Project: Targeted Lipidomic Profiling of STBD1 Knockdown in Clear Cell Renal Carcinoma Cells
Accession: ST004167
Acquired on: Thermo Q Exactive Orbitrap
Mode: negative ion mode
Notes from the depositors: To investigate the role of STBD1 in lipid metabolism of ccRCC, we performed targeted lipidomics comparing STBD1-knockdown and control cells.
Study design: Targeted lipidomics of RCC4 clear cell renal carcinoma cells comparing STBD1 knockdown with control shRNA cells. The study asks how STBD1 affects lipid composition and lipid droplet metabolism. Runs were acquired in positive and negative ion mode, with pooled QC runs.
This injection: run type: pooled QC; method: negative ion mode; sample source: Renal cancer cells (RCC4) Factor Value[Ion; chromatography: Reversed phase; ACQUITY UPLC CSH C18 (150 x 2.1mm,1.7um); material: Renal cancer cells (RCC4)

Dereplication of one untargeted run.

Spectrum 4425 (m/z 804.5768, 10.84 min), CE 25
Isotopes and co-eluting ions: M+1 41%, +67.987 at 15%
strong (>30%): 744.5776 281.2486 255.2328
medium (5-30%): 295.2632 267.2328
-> Lipid PC 34:1 (C42H82NO8P, [M+HCOO]-); chains and positions are not fixed. Confidence 0.97.
Annotated peaks: 295.2632 = C19H35O2-; 281.2486 = C18H33O2-; 267.2328 = C17H31O2-; 255.2328 = C16H31O2-

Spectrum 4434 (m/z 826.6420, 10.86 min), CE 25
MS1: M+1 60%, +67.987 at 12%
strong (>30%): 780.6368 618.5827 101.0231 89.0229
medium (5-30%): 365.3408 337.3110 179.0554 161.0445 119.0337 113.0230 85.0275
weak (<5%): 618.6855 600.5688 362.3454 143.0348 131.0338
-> Ion formula C47H88NO10-; adduct and structure open. Confidence 0.97.
Annotated peaks: 780.6368 = C46H86NO8- (loss of CH2O2); 618.5827 = C40H76NO3-; 337.3110 = C22H41O2-; 179.0554 = C6H11O6-; 161.0445 = C6H9O5-; 143.0348 = C6H7O4-

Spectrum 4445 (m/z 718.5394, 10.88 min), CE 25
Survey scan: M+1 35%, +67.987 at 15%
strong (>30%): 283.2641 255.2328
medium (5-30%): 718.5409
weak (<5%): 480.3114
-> phosphatidylethanolamine; PE 16:0_18:0; C39H78NO8P; [M-H]-.
Annotated peaks: 718.5409 = C39H77NO8P- (precursor); 283.2641 = C18H35O2-; 255.2328 = C16H31O2-

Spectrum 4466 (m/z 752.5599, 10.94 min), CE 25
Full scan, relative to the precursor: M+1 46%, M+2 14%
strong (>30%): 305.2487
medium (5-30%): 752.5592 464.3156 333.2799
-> C43H79NO7P-; most likely C43H80NO7P as [M-H]-. No structure assigned. Likely class: Glycerophospholipids. Confidence 1.00.
Annotated peaks: 752.5592 = C43H79NO7P- (precursor); 464.3156 = C23H47NO6P-; 333.2799 = C22H37O2-; 305.2487 = C20H33O2-

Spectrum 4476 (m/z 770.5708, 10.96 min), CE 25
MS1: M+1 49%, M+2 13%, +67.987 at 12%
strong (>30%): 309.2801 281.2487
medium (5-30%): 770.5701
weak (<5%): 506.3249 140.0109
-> Lipid: PE 18:1_20:1 (C43H82NO8P, [M-H]-).
Annotated peaks: 770.5701 = C43H81NO8P- (precursor); 506.3249 = C25H49NO7P-; 309.2801 = C20H37O2-; 281.2487 = C18H33O2-; 140.0109 = C2H7NO4P-
